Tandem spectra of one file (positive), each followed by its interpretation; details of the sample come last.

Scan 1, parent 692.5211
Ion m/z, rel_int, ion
69.0700, 36, 
71.0859, 91, C5H11+
81.0699, 138, C6H9+
83.0857, 104, C6H11+
85.1014, 165, C6H13+
95.0856, 245, C7H11+
97.1014, 115, C7H13+
109.1012, 175, C8H13+
123.1171, 82, C9H15+
137.1321, 55, C10H17+
225.2214, 67, C15H29O+
268.2629, 68, C17H34NO+
282.2800, 41, C18H36NO+
358.3103, 49, C24H40NO+
533.4575, 85, C34H61O4+
549.4875, 123, C35H65O4+
550.4881, 50, 
551.5027, 1000, C35H67O4+
552.5071, 328, 
553.5113, 75, 
674.4752, 87, 
692.5217, 272, C37H75NO8P+ precursor
Interpretation: Lipid: PE 32:0 (C37H74NO8P, [M+H]+). Retention 17.1 min.

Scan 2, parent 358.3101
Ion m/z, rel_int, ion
69.0699, 18, 
77.0386, 21, 
79.0542, 47, C6H7+
81.0700, 20, 
83.0857, 25, 
95.0855, 20, 
103.0543, 42, C8H7+
105.0700, 880, C8H9+
106.0732, 92, 
122.0962, 192, C8H12N+
148.0754, 22, 
358.3099, 1000, C24H40NO+ precursor
Interpretation: Composition C24H40NO+; not identified further. May be an in-source fragment. Estimated probability 1.00. Retention 17.1 min.

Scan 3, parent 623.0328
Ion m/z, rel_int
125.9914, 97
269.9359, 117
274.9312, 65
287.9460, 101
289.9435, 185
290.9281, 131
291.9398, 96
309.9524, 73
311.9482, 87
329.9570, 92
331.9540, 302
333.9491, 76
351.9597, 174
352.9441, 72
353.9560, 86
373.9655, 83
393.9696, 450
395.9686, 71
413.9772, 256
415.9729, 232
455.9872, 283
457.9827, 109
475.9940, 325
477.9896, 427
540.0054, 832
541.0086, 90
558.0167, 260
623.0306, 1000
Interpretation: No confident match or formula. Retention 17.1 min.

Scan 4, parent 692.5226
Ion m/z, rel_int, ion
69.0696, 61, C5H9+
71.0858, 96, C5H11+
81.0696, 110, C6H9+
83.0854, 86, C6H11+
85.1014, 211, C6H13+
95.0853, 265, C7H11+
97.1013, 77, C7H13+
105.0703, 48, C8H9+
109.1013, 193, C8H13+
123.1162, 86, C9H15+
137.1341, 59, 
225.2214, 52, C15H29O+
268.2640, 81, C17H34NO+
299.2586, 55, C18H35O3+
358.3133, 64, 
533.4581, 85, C34H61O4+
549.4870, 145, C35H65O4+
550.4915, 69, 
551.5022, 1000, C35H67O4+
552.5059, 329, 
674.4725, 77, 
692.5194, 362, C37H75NO8P+ precursor
Interpretation: [M+H]+ of PE 32:0, C37H74NO8P (rule-based lipid annotation). Retention 17.1 min.

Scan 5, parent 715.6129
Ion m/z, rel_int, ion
105.0698, 101, C8H9+
122.0963, 172, C8H12N+
358.3101, 1000, C24H40NO+
359.3133, 236, 
360.3168, 25, 
577.5187, 36, 
Interpretation: Composition C48H79N2O2+; not identified further. Estimated probability 0.99. Retention 17.2 min.

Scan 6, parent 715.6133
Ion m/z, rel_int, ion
105.0698, 109, C8H9+
122.0962, 187, C8H12N+
358.3099, 1000, C24H40NO+
359.3133, 235, 
360.3167, 25, 
577.5177, 67, 
Interpretation: Composition C48H79N2O2+; not identified further. Estimated probability 0.99. Retention 17.2 min.

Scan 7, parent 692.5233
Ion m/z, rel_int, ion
71.0854, 105, C5H11+
81.0702, 162, C6H9+
83.0858, 143, C6H11+
85.1013, 222, C6H13+
95.0851, 349, C7H11+
97.1012, 119, C7H13+
109.1010, 208, C8H13+
111.1166, 54, C8H15+
123.1163, 94, C9H15+
137.1329, 52, C10H17+
225.2216, 67, C15H29O+
239.2367, 52, C16H31O+
253.2522, 60, C17H33O+
268.2632, 91, C17H34NO+
549.4874, 126, C35H65O4+
550.4903, 92, 
551.5016, 1000, C35H67O4+
552.5059, 374, 
553.5101, 73, 
690.5082, 90, 
692.5208, 358, C37H75NO8P+ precursor
Interpretation: Fragments are those of a phosphatidylethanolamine. Mass fits PE 32:0, C37H74NO8P, as [M+H]+. Retention 17.2 min.

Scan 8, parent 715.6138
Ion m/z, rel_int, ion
81.0700, 27, 
83.0856, 29, 
95.0853, 48, C7H11+
97.1013, 35, 
105.0699, 123, C8H9+
109.1015, 34, 
122.0960, 236, C8H12N+
135.1166, 28, 
251.2373, 20, 
294.2784, 23, 
358.3100, 1000, C24H40NO+
359.3136, 231, 
360.3177, 23, 
577.5182, 197, 
578.5212, 55, 
Interpretation: Composition C48H79N2O2+; not identified further. Estimated probability 0.99. Retention 17.2 min.

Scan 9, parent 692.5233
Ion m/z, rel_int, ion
71.0858, 87, C5H11+
81.0699, 124, C6H9+
83.0851, 84, C6H11+
85.1012, 161, C6H13+
95.0856, 231, C7H11+
97.1013, 119, C7H13+
109.1011, 188, C8H13+
121.1018, 47, C9H13+
123.1171, 90, C9H15+
137.1333, 64, C10H17+
225.2212, 79, C15H29O+
268.2628, 57, C17H34NO+
549.4869, 136, C35H65O4+
550.4918, 79, 
551.5020, 1000, C35H67O4+
552.5068, 298, 
692.5200, 295, C37H75NO8P+ precursor
Interpretation: Lipid: PE 32:0 (C37H74NO8P, [M+H]+). Sum composition; the individual chains are not resolved. Retention 17.2 min.

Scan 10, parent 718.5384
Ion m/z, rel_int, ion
69.0697, 55, C5H9+
71.0854, 74, C5H11+
81.0698, 156, C6H9+
83.0854, 141, C6H11+
85.1011, 102, C6H13+
95.0854, 265, C7H11+
97.1011, 148, C7H13+
105.0695, 51, C8H9+
109.1009, 158, C8H13+
111.1164, 87, C8H15+
121.1009, 100, C9H13+
122.0962, 64, C8H12N+
123.1163, 79, C9H15+
135.1166, 104, C10H15+
137.1320, 50, C10H17+
149.1322, 41, C11H17+
233.2257, 46, C17H29+
251.2362, 119, C17H31O+
253.2523, 78, C17H33O+
294.2790, 125, C19H36NO+
325.2740, 61, C20H37O3+
327.2892, 59, C20H39O3+
358.3102, 223, C24H40NO+
359.3135, 131, C21H43O4+
577.5178, 1000, C37H69O4+
578.5214, 361, 
579.5240, 71, 
718.5359, 376, C39H77NO8P+ precursor
Interpretation: Lipid: PE 34:1 (C39H76NO8P, [M+H]+). Retention 17.2 min.

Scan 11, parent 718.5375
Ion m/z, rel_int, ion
69.0701, 35, 
71.0854, 44, C5H11+
81.0698, 107, C6H9+
83.0854, 98, C6H11+
85.1012, 76, C6H13+
95.0854, 185, C7H11+
97.1011, 90, C7H13+
109.1010, 118, C8H13+
111.1168, 54, C8H15+
121.1008, 75, C9H13+
123.1165, 56, C9H15+
135.1168, 82, C10H15+
137.1319, 38, 
149.1323, 37, 
151.1480, 27, 
233.2259, 42, C17H29+
251.2367, 86, C17H31O+
253.2530, 55, C17H33O+
294.2788, 93, C19H36NO+
296.2941, 27, 
325.2742, 51, C20H37O3+
327.2896, 43, C20H39O3+
358.3098, 68, C24H40NO+
359.3133, 43, 
577.5184, 1000, C37H69O4+
578.5216, 369, 
579.5251, 72, 
718.5361, 389, C39H77NO8P+ precursor
Interpretation: Level 3: PE 34:1 | C39H76NO8P | [M+H]+. Retention 17.2 min.

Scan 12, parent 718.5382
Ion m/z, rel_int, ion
67.0544, 25, 
69.0702, 37, 
71.0856, 51, C5H11+
81.0700, 112, C6H9+
83.0857, 104, C6H11+
85.1011, 75, C6H13+
93.0697, 30, 
95.0855, 208, C7H11+
97.1012, 112, C7H13+
109.1010, 124, C8H13+
111.1168, 69, C8H15+
121.1011, 79, C9H13+
123.1166, 69, C9H15+
135.1165, 76, C10H15+
137.1324, 44, C10H17+
149.1322, 39, 
151.1478, 26, 
233.2259, 43, C17H29+
251.2365, 102, C17H31O+
253.2529, 63, C17H33O+
294.2792, 98, C19H36NO+
296.2941, 30, 
325.2735, 51, C20H37O3+
327.2890, 47, C20H39O3+
577.5181, 1000, C37H69O4+
578.5213, 376, 
579.5248, 69, 
718.5367, 392, C39H77NO8P+ precursor
Interpretation: Level 3: PE 34:1 | C39H76NO8P | [M+H]+. Retention 17.3 min.

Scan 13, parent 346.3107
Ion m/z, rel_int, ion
79.0542, 32, 
103.0542, 34, 
105.0698, 1000, C8H9+
106.0731, 77, 
122.0965, 196, C8H12N+
346.3097, 814, C23H40NO+ precursor
Interpretation: C23H40NO+; most likely C23H39NO as [M+H]+. No structure assigned. Estimated probability 1.00. Retention 17.3 min.
Structure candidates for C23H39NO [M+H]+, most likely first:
  N-(2-phenylethyl)pentadecanamide, CCCCCCCCCCCCCCC(=O)NCCc1ccccc1, p=0.05
  none of these, p=0.95

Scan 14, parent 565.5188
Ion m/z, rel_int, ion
69.0694, 67, C5H9+
81.0698, 165, C6H9+
83.0857, 175, C6H11+
85.1012, 77, C6H13+
93.0700, 54, 
95.0854, 196, C7H11+
97.0651, 54, 
97.1010, 164, C7H13+
107.0858, 52, 
109.1008, 143, C8H13+
111.0803, 82, 
111.1166, 111, C8H15+
121.1014, 144, C9H13+
123.1162, 59, C9H15+
125.0960, 81, C8H13O+
135.1167, 170, C10H15+
139.1117, 61, C9H15O+
149.1317, 109, C11H17+
163.1470, 81, 
167.1424, 71, C11H19O+
177.1635, 67, C13H21+
247.2413, 220, C18H31+
265.2520, 1000, C18H33O+
266.2554, 161, 
283.2627, 599, C18H35O2+
284.2661, 102, 
529.4968, 73, C36H65O2+
547.5052, 61, 
Interpretation: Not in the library, but it fragments like DG 36:2 offset by -56.0262 = -C3H4O. Likely C36H68O4, observed as [M+H]+. Treat the relationship as a lead only. Retention 17.3 min.

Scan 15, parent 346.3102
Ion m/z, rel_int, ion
79.0542, 24, 
103.0540, 39, 
105.0697, 1000, C8H9+
106.0731, 75, 
122.0963, 174, C8H12N+
346.3098, 846, C23H40NO+ precursor
Interpretation: C23H40NO+; most likely C23H39NO as [M+H]+. No structure assigned. Estimated probability 1.00. Retention 17.3 min.
Structure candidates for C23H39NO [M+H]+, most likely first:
  N-(2-phenylethyl)pentadecanamide, CCCCCCCCCCCCCCC(=O)NCCc1ccccc1, p=0.05
  none of these, p=0.95

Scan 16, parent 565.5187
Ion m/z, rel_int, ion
71.0857, 55, C5H11+
81.0702, 132, C6H9+
83.0855, 172, C6H11+
85.1012, 67, C6H13+
95.0856, 199, C7H11+
97.0650, 60, 
97.1013, 228, C7H13+
107.0851, 62, 
109.1016, 126, C8H13+
111.0803, 86, 
111.1168, 89, C8H15+
121.1010, 162, C9H13+
123.1167, 71, C9H15+
125.0954, 74, C8H13O+
135.1167, 199, C10H15+
139.1105, 70, 
149.1324, 130, C11H17+
153.1272, 90, C10H17O+
157.1216, 65, C9H17O2+
163.1478, 91, C12H19+
167.1421, 66, C11H19O+
185.1526, 56, 
247.2425, 221, C18H31+
265.2524, 1000, C18H33O+
266.2558, 171, 
283.2631, 688, C18H35O2+
284.2669, 112, 
529.4979, 92, C36H65O2+
Interpretation: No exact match. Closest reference: DG 36:2 ([M+H]+ 621.5453), shifted by -56.0262 (-C3H4O). That gives C36H68O4 ([M+H]+). Treat the relationship as a lead only. Retention 17.3 min.

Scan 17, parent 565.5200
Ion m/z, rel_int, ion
69.0706, 58, C5H9+
81.0703, 135, C6H9+
83.0857, 129, C6H11+
85.1011, 70, C6H13+
95.0855, 219, C7H11+
97.0648, 60, 
97.1012, 157, C7H13+
107.0852, 60, 
109.1015, 78, C8H13+
111.0808, 56, 
111.1168, 74, C8H15+
121.1008, 151, C9H13+
125.0955, 53, C8H13O+
135.1167, 135, C10H15+
139.1122, 57, C9H15O+
149.1322, 107, C11H17+
153.1274, 77, C10H17O+
163.1485, 75, C12H19+
167.1427, 60, C11H19O+
177.1635, 59, C13H21+
199.1694, 64, C12H23O2+
247.2413, 240, C18H31+
265.2524, 1000, C18H33O+
266.2562, 161, 
283.2628, 649, C18H35O2+
284.2663, 115, 
529.4969, 54, C36H65O2+
547.5079, 58, C36H67O3+
Interpretation: Level 3: related to DG 36:2, with -C3H4O (-56.0262 Da). That gives C36H68O4 ([M+H]+). The scaffold is a hypothesis. Retention 17.3 min.

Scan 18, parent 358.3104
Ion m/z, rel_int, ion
79.0543, 44, C6H7+
81.0709, 24, 
95.0856, 25, 
103.0544, 27, 
105.0699, 1000, C8H9+
106.0730, 67, 
122.0968, 114, C8H12N+
150.0545, 31, 
358.3105, 479, C24H40NO+ precursor
Interpretation: C24H40NO+; most likely C24H39NO as [M+H]+. No structure assigned. Estimated probability 0.96. Retention 17.4 min.

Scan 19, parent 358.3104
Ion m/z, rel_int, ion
79.0545, 32, 
81.0700, 24, 
95.0864, 36, 
103.0544, 39, 
105.0698, 1000, C8H9+
106.0736, 65, 
122.0963, 122, C8H12N+
358.3104, 467, C24H40NO+ precursor
Interpretation: C24H40NO+; most likely C24H39NO as [M+H]+. No structure assigned. Estimated probability 0.95. Retention 17.4 min.

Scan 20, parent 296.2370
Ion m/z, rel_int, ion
106.0660, 51, C7H8N+
120.0804, 69, C8H10N+
134.0961, 361, C9H12N+
148.1120, 225, C10H14N+
210.1279, 202, C15H16N+
296.2370, 1000, C21H30N+ precursor
Interpretation: Composition C21H30N+; not identified further. Estimated probability 1.00. Retention 17.4 min.

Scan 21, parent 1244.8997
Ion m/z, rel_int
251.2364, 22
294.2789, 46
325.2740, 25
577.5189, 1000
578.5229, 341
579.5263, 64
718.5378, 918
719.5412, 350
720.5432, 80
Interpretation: No annotation. Retention 17.5 min.

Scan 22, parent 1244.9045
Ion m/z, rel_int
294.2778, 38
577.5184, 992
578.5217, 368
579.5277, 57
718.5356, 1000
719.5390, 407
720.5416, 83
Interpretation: No confident match or formula. Retention 17.5 min.

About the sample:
Organism or sample type: Pseudoalteromonas
Instrument: impact II
Material: bacterial culture from coral isolate
Extract: dried (lyophilized) material
